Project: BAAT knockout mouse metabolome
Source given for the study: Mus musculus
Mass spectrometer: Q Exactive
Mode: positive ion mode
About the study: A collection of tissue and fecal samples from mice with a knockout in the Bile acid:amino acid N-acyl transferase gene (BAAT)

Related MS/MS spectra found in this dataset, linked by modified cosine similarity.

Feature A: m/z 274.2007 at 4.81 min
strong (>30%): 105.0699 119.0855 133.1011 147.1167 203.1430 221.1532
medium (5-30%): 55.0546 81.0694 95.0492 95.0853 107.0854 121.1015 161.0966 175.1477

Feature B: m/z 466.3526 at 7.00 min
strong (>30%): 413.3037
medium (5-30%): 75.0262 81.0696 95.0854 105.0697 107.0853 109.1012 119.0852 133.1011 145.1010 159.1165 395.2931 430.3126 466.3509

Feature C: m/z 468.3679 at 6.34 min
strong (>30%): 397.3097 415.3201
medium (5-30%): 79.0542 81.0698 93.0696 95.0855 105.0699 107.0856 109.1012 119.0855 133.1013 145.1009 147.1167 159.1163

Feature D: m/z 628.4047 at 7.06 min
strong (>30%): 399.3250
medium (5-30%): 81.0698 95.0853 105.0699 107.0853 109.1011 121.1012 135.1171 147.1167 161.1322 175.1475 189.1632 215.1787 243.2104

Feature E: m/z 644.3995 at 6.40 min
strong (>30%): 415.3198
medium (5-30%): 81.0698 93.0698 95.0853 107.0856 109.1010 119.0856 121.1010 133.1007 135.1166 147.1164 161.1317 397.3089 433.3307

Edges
B to C: +2.0154, +H2
A to C: +194.1672, +C13H22O
C to E: +176.0316, +C6H8O6
D to E: +15.9948, +O

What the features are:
C: Formula C27H46O5, ion [M+NH4]+. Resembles trihydroxycholestanoic acid (CC(CCCC(C)C1CCC2C3C(O)CC4CC(O)CCC4(C)C3CC(O)C12C)C(=O)O) but not peak for peak; possibly an isomer. Could also be CCC1C(O)C2C(CC(O)C3(C)C(C(C)CC(C)C(=O)O)CCC23)C2(C)CCC(O)CC12. Class: Steroids and steroid derivatives.
B: Composition C27H48NO5+; not identified further. Class: Steroids and steroid derivatives.
A: Composition C14H28NO4+; not identified further.
E: C33H58NO11+; most likely C33H54O11 as [M+NH4]+. No structure assigned. Class: Steroids and steroid derivatives.
D: C33H58NO10+; most likely C33H54O10 as [M+NH4]+. No structure assigned. Class: Steroids and steroid derivatives.
